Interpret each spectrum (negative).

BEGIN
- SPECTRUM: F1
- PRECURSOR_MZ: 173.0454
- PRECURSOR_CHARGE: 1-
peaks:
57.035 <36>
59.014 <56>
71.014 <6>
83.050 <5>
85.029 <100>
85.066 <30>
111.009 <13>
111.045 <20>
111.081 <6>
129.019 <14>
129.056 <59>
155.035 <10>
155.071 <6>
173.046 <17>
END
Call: Likely formula C7H10O5 ([M-H]-, ion C7H9O5-). Energy setting: 27.5.
Peak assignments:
57.035 C3H5O-
59.014 C2H3O2-
71.014 C3H3O2-
83.050 C5H7O-
85.029 C4H5O2-
85.066 C5H9O-
111.009 C5H3O3-
111.045 C6H7O2-
129.019 C5H5O4-
129.056 C6H9O3-
155.035 C7H7O4-
173.046 C7H9O5- (precursor)

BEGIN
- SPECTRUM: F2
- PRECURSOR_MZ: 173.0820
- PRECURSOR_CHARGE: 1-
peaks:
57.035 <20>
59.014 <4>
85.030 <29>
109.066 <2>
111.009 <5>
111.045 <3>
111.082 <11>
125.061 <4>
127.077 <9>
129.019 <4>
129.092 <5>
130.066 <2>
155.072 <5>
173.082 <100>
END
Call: Ion formula C8H13O4-; adduct and structure open. Energy setting: 27.5.
Peak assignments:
57.035 C3H5O-
59.014 C2H3O2-
85.030 C4H5O2-
109.066 C7H9O-
111.009 C5H3O3-
111.045 C6H7O2-
111.082 C7H11O-
125.061 C7H9O2-
127.077 C7H11O2-
129.019 C5H5O4-
129.092 C7H13O2-
155.072 C8H11O3-
173.082 C8H13O4- (precursor)

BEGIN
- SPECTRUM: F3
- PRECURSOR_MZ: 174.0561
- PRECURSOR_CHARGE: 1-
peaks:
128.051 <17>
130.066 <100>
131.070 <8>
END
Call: Ion formula C10H8NO2-; adduct and structure open. Energy setting: 27.5.
Peak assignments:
128.051 C9H6N-
130.066 C9H8N-

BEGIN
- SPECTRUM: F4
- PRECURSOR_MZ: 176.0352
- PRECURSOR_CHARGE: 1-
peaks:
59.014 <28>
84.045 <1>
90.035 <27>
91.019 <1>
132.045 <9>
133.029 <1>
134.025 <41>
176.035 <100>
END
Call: Likely formula C9H7NO3 ([M-H]-, ion C9H6NO3-). Energy setting: 27.5.
Chance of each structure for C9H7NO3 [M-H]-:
0.13 ABOA, CC(=O)c1cccc2oc(=O)[nH]c12
0.11 3-Acetyl-2-benzoxazolinone, CC(=O)n1c(=O)oc2ccccc21
0.05 7-hydroxy-4-iminochromen-2-one, N=C1CC(=O)Oc2cc(O)ccc21
0.05 5-amino-4-hydroxychromen-2-one, Nc1cccc2oc(=O)cc(O)c12
0.66 none of these
Peak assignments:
90.035 C6H4N-
132.045 C8H6NO-
134.025 C7H4NO2-
176.035 C9H6NO3- (precursor)

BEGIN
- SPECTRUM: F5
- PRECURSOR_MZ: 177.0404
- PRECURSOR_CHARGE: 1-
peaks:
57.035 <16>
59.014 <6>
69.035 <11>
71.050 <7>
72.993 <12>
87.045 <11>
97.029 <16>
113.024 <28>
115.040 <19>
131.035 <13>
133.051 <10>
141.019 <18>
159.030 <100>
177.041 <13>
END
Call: Level 3: related to the [M-H]- ion of 3-Hydroxyglutaric acid, O=C(O)CC(O)CC(=O)O, with +CH2O (+30.0106 Da). Ion C6H9O6-, neutral C6H10O6. The formula is firmer than the structure. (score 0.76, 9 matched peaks). Energy setting: 27.5.
Peak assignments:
57.035 C3H5O-
59.014 C2H3O2-
71.050 C4H7O-
87.045 C4H7O2-
115.040 C5H7O3-
131.035 C5H7O4-
133.051 C5H9O4-
159.030 C6H7O5-
177.041 C6H9O6- (precursor)

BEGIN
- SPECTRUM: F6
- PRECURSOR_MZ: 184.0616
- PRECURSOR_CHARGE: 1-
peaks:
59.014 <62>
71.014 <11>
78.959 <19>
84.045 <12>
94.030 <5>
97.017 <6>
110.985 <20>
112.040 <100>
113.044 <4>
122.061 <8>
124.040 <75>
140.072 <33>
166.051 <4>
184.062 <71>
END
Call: Ion formula C8H10NO4-; adduct and structure open. Energy setting: 27.5.
Peak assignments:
59.014 C2H3O2-
71.014 C3H3O2-
84.045 C4H6NO-
94.030 C5H4NO-
112.040 C5H6NO2-
122.061 C7H8NO-
124.040 C6H6NO2-
140.072 C7H10NO2-
184.062 C8H10NO4- (precursor)

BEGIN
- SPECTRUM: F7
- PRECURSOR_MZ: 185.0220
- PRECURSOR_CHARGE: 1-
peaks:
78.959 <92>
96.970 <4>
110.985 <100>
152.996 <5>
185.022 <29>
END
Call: Ion formula C4H10O6P-; adduct and structure open. Likely class: Organic phosphoric acids and derivatives. Energy setting: 27.5.
Peak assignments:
78.959 O3P-
110.985 CH4O4P-
152.996 C3H6O5P-
185.022 C4H10O6P- (precursor)

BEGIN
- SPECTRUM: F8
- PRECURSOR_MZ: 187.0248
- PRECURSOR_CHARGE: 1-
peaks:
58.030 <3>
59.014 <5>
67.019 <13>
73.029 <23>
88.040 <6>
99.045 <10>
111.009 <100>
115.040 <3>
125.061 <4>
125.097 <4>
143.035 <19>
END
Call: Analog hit: Citric acid | O=C(O)CC(O)(CC(=O)O)C(=O)O | [M-H-H2O]- | delta +14.0157 | +CH2. That gives C7H7O6-. The link is tentative. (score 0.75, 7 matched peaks). Energy setting: 27.5.
Peak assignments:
67.019 C4H3O-
99.045 C5H7O2-
111.009 C5H3O3-
115.040 C5H7O3-
143.035 C6H7O4-

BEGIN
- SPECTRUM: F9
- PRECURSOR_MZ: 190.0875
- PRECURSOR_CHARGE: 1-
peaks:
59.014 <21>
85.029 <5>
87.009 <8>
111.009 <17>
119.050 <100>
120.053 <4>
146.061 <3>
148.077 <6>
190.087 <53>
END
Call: Ion formula C11H12NO2-; adduct and structure open. Energy setting: 27.5.
Peak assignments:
59.014 C2H3O2-
85.029 C4H5O2-
119.050 C8H7O-
148.077 C9H10NO-
190.087 C11H12NO2- (precursor)

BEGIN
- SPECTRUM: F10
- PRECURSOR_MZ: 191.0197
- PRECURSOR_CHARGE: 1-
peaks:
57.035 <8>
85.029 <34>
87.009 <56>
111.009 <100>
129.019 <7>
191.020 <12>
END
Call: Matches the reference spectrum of Citric acid. Formula C6H8O7, ion [M-H]-, structure O=C(O)CC(O)(CC(=O)O)C(=O)O. Compound class: Organic acids and derivatives > Carboxylic acids and derivatives. Energy setting: 27.5.
Peak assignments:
57.035 C3H5O-
85.029 C4H5O2-
87.009 C3H3O3-
111.009 C5H3O3-
129.019 C5H5O4-
191.020 C6H7O7- (precursor)

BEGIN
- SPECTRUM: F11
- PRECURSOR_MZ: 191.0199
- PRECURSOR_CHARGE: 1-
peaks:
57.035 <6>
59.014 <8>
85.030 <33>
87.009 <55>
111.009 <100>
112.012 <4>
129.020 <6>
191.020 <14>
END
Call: Neutral formula C6H8O7 ([M-H]-); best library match Citric acid, SMILES O=C(O)CC(O)(CC(=O)O)C(=O)O. Compound class: Organic acids and derivatives > Carboxylic acids and derivatives. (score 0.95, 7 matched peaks). Energy setting: 27.5.
Peak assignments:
57.035 C3H5O-
85.030 C4H5O2-
87.009 C3H3O3-
111.009 C5H3O3-
129.020 C5H5O4-
191.020 C6H7O7- (precursor)

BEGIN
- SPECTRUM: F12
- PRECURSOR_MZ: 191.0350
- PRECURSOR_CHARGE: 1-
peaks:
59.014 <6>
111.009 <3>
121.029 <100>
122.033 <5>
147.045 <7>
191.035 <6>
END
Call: Likely formula C10H8O4 ([M-H]-, ion C10H7O4-). Energy setting: 27.5.
Peak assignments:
59.014 C2H3O2-
121.029 C7H5O2-
147.045 C9H7O2-
191.035 C10H7O4- (precursor)

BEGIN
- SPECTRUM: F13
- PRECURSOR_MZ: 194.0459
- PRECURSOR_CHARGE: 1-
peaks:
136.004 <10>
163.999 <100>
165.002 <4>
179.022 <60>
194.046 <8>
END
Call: Ion formula C9H8NO4-; adduct and structure open. Energy setting: 27.5.
Peak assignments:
179.022 C8H5NO4-•
194.046 C9H8NO4- (precursor)

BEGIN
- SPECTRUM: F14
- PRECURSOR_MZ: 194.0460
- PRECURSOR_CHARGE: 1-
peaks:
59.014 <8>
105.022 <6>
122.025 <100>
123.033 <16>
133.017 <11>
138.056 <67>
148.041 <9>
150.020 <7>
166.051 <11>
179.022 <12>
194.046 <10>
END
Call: Ion formula C9H8NO4-; adduct and structure open. Energy setting: 27.5.
Peak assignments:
59.014 C2H3O2-
122.025 C6H4NO2-
123.033 C6H5NO2-•
138.056 C7H8NO2-
148.041 C8H6NO2-
150.020 C7H4NO3-
166.051 C8H8NO3-
179.022 C8H5NO4-•
194.046 C9H8NO4- (precursor)

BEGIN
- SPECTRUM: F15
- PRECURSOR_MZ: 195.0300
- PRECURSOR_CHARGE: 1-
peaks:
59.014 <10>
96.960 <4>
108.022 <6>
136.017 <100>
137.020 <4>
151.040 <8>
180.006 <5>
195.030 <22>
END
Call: Likely formula C9H8O5 ([M-H]-, ion C9H7O5-). Energy setting: 27.5.
Chance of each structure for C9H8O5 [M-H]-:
0.13 5-Carboxyvanillin, COc1cc(C=O)cc(C(=O)O)c1O
0.04 2-formyl-5-hydroxy-4-methoxybenzoic acid, COc1cc(C=O)c(C(=O)O)cc1O
0.83 none of these
Peak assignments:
59.014 C2H3O2-
136.017 C7H4O3-•
151.040 C8H7O3-
195.030 C9H7O5- (precursor)

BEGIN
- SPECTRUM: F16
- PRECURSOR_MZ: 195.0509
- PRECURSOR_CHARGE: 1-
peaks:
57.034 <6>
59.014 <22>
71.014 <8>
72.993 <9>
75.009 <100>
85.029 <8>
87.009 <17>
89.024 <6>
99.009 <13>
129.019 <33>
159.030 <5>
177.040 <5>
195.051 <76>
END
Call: Level 3: C6H12O7 | [M-H]- | Gluconic acid or isomer | O=C(O)C(O)C(O)C(O)C(O)CO. (Organic oxygen compounds / Organooxygen compounds). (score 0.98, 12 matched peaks). Energy setting: 27.5.
Peak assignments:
57.034 C3H5O-
59.014 C2H3O2-
71.014 C3H3O2-
72.993 C2HO3-
75.009 C2H3O3-
85.029 C4H5O2-
87.009 C3H3O3-
89.024 C3H5O3-
99.009 C4H3O3-
129.019 C5H5O4-
159.030 C6H7O5-
177.040 C6H9O6-
195.051 C6H11O7- (precursor)

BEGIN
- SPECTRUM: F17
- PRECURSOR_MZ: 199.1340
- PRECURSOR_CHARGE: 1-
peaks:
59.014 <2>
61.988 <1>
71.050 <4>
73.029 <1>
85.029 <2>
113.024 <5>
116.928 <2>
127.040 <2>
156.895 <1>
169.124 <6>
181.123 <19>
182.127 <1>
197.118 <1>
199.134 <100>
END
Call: Ion formula C11H19O3-; adduct and structure open. Energy setting: 27.5.
Peak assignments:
59.014 C2H3O2-
71.050 C4H7O-
73.029 C3H5O2-
85.029 C4H5O2-
113.024 C5H5O3-
127.040 C6H7O3-
169.124 C10H17O2-
181.123 C11H17O2-
199.134 C11H19O3- (precursor)

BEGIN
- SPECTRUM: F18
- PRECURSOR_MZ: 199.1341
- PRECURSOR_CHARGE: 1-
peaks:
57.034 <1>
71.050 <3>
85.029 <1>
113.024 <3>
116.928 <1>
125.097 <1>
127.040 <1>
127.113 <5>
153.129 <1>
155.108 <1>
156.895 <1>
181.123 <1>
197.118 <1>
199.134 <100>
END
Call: Ion formula C11H19O3-; adduct and structure open. Energy setting: 27.5.
Peak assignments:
57.034 C3H5O-
71.050 C4H7O-
85.029 C4H5O2-
113.024 C5H5O3-
125.097 C8H13O-
127.040 C6H7O3-
127.113 C8H15O-
153.129 C10H17O-
155.108 C9H15O2-
181.123 C11H17O2-
199.134 C11H19O3- (precursor)

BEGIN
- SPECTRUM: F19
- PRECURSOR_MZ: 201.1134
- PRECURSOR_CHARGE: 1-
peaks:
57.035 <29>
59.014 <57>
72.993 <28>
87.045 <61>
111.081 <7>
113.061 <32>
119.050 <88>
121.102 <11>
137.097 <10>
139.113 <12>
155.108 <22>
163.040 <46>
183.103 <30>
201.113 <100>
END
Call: Ion formula C10H17O4-; adduct and structure open. Energy setting: 27.5.
Peak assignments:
57.035 C3H5O-
59.014 C2H3O2-
72.993 C2HO3-
87.045 C4H7O2-
111.081 C7H11O-
113.061 C6H9O2-
119.050 C8H7O-
121.102 C9H13-
137.097 C9H13O-
139.113 C9H15O-
155.108 C9H15O2-
183.103 C10H15O3-
201.113 C10H17O4- (precursor)

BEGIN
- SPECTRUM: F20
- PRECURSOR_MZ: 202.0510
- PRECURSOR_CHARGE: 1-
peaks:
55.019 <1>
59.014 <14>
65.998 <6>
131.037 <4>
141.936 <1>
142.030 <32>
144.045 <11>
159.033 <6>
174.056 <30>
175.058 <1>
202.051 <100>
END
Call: Ion formula C11H8NO3-; adduct and structure open. Energy setting: 27.5.
Peak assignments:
59.014 C2H3O2-
65.998 C3NO-
131.037 C8H5NO-•
144.045 C9H6NO-
159.033 C9H5NO2-•
174.056 C10H8NO2-
202.051 C11H8NO3- (precursor)

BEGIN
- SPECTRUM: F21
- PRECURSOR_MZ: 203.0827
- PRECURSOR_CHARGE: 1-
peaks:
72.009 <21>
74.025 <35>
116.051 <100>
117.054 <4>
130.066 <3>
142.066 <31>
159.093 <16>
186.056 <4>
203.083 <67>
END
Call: [M-H]-, C11H12N2O2, NC(Cc1c[nH]c2ccccc12)C(=O)O, Tryptophan [level 2]. (Organoheterocyclic compounds / Indoles and derivatives). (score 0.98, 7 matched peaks). Energy setting: 27.5.
Peak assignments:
72.009 C2H2NO2-
74.025 C2H4NO2- glycinate
116.051 C8H6N- from *c1c[nH]c2ccccc12
130.066 C9H8N- from *Cc1c[nH]c2ccccc12
142.066 C10H8N-
159.093 C10H11N2-
186.056 C11H8NO2-
203.083 C11H11N2O2- (precursor)

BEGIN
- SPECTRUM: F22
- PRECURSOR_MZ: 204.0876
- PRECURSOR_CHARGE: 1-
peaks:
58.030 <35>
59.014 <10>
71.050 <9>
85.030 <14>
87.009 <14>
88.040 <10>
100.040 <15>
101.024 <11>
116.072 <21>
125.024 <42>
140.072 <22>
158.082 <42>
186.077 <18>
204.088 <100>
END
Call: Ion formula C8H14NO5-; adduct and structure open. Energy setting: 27.5.
Peak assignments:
58.030 C2H4NO-
59.014 C2H3O2-
71.050 C4H7O-
85.030 C4H5O2-
87.009 C3H3O3-
88.040 C3H6NO2-
100.040 C4H6NO2-
101.024 C4H5O3-
116.072 C5H10NO2-
125.024 C6H5O3-
140.072 C7H10NO2-
158.082 C7H12NO3-
186.077 C8H12NO4-
204.088 C8H14NO5- (precursor)

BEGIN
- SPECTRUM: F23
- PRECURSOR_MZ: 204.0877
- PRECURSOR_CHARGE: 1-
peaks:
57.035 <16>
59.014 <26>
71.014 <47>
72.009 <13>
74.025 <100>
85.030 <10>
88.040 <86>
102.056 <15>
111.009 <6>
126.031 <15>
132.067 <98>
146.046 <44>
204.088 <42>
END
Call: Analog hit: pantothenic acid | CC(C)(CO)C(O)C(=O)NCCC(=O)O | [M-H]- | delta -14.0157 | -CH2. So [M-H]- of C8H15NO5. Treat the relationship as a lead only. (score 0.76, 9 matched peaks). Energy setting: 27.5.
Peak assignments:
57.035 C3H5O-
59.014 C2H3O2-
71.014 C3H3O2-
72.009 C2H2NO2-
74.025 C2H4NO2-
85.030 C4H5O2-
88.040 C3H6NO2-
102.056 C4H8NO2-
132.067 C5H10NO3-
204.088 C8H14NO5- (precursor)

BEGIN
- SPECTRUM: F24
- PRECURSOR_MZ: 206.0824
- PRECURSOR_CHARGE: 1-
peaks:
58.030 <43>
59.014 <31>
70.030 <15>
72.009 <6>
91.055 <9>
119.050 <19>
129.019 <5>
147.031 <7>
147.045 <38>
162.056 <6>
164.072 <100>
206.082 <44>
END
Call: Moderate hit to N-acetylphenylalanine, CC(=O)NC(Cc1ccccc1)C(=O)O; C11H13NO3 as [M-H]-. The formula is firmer than the structure. Belongs to Organic acids and derivatives / Carboxylic acids and derivatives. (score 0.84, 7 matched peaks). Energy setting: 27.5.
Peak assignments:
58.030 C2H4NO-
70.030 C3H4NO-
72.009 C2H2NO2-
91.055 C7H7-
147.045 C9H7O2-
164.072 C9H10NO2-
206.082 C11H12NO3- (precursor)

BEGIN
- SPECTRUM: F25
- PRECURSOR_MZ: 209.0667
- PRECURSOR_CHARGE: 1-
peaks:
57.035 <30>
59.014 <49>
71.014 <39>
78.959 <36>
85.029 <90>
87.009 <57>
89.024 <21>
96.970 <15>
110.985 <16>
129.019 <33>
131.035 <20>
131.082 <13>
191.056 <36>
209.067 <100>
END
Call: Likely formula C7H14O7 ([M-H]-, ion C7H13O7-). Energy setting: 27.5.
Chance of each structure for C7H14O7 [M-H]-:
0.12 2,4,5,6-tetrahydroxy-3-methoxyhexanoic acid, COC(C(O)C(=O)O)C(O)C(O)CO (in silico)
0.03 COC(CO)C(O)C(O)C(O)C(=O)O (in silico)
0.85 none of these
Peak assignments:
57.035 C3H5O-
59.014 C2H3O2-
71.014 C3H3O2-
85.029 C4H5O2-
87.009 C3H3O3-
89.024 C3H5O3-
129.019 C5H5O4-
131.035 C5H7O4-
191.056 C7H11O6-
209.067 C7H13O7- (precursor)

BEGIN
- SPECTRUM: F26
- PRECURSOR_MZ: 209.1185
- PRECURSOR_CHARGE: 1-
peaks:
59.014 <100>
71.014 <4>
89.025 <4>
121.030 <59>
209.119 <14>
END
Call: Ion formula C12H17O3-; adduct and structure open. Energy setting: 27.5.
Peak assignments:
59.014 C2H3O2-
89.025 C3H5O3-
121.030 C7H5O2-
209.119 C12H17O3- (precursor)

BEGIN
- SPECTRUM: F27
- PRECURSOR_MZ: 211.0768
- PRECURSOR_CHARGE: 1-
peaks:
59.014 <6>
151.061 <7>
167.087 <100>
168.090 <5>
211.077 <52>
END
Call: Likely formula C14H12O2 ([M-H]-, ion C14H11O2-). Energy setting: 27.5.
Chance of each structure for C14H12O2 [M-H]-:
0.16 Felbinac, O=C(O)Cc1ccc(-c2ccccc2)cc1
0.08 Diphenylacetic acid, O=C(O)C(c1ccccc1)c1ccccc1
0.76 none of these
Peak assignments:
59.014 C2H3O2-
167.087 C13H11-
211.077 C14H11O2- (precursor)

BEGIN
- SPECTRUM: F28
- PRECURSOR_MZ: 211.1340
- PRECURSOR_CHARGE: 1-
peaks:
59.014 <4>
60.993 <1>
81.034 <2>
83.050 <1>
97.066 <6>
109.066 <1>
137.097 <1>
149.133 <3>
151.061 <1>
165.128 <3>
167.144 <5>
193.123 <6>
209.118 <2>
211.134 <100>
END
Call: Ion formula C12H19O3-; adduct and structure open. Energy setting: 27.5.
Peak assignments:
59.014 C2H3O2-
60.993 CHO3-
81.034 C5H5O-
83.050 C5H7O-
97.066 C6H9O-
109.066 C7H9O-
137.097 C9H13O-
149.133 C11H17-
165.128 C11H17O-
167.144 C11H19O-
193.123 C12H17O2-
211.134 C12H19O3- (precursor)

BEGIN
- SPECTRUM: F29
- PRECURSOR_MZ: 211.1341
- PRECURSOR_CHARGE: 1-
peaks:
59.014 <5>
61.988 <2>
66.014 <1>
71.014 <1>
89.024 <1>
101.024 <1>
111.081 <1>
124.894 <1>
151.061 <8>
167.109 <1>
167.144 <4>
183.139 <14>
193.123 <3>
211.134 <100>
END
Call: Ion formula C12H19O3-; adduct and structure open. Energy setting: 27.5.
Peak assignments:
59.014 C2H3O2-
71.014 C3H3O2-
89.024 C3H5O3-
101.024 C4H5O3-
111.081 C7H11O-
167.144 C11H19O-
183.139 C11H19O2-
193.123 C12H17O2-
211.134 C12H19O3- (precursor)

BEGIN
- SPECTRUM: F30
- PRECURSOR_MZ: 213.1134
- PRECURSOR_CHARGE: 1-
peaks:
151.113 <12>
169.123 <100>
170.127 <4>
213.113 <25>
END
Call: Likely formula C11H18O4 ([M-H]-, ion C11H17O4-). Energy setting: 27.5.
Peak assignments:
151.113 C10H15O-
169.123 C10H17O2-
213.113 C11H17O4- (precursor)

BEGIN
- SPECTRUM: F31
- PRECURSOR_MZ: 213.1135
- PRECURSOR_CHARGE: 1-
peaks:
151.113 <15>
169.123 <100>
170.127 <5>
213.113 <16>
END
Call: Likely formula C11H18O4 ([M-H]-, ion C11H17O4-). Energy setting: 27.5.
Peak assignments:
151.113 C10H15O-
169.123 C10H17O2-
213.113 C11H17O4- (precursor)

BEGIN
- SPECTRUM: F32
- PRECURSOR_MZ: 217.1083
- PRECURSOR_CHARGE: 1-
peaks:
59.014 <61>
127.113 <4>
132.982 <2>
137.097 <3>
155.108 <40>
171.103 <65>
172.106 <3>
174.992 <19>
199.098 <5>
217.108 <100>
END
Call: Ion formula C10H17O5-; adduct and structure open. Energy setting: 27.5.
Peak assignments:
59.014 C2H3O2-
127.113 C8H15O-
137.097 C9H13O-
155.108 C9H15O2-
171.103 C9H15O3-
199.098 C10H15O4-
217.108 C10H17O5- (precursor)

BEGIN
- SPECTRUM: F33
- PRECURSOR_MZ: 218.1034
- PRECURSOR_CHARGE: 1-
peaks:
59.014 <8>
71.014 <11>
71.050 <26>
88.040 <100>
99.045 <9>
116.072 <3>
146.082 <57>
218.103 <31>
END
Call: Putatively pantothenic acid (C9H17NO5, [M-H]-): CC(C)(CO)C(O)C(=O)NCCC(=O)O. Compound class: Organic oxygen compounds / Organooxygen compounds. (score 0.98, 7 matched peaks). Energy setting: 27.5.
Peak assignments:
59.014 C2H3O2- acetate or sugar cross-ring ion
71.014 C3H3O2-
71.050 C4H7O- from *C(C)(C)CO
88.040 C3H6NO2-
99.045 C5H7O2-
116.072 C5H10NO2-
146.082 C6H12NO3- from *NC(=O)C(O)C(C)(C)CO
218.103 C9H16NO5- (precursor)

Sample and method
Source given for the study: Zea mays
MS platform: Q Exactive
Data set: Reference metabolome of Zea mays, several tissues, redundant spectra removed
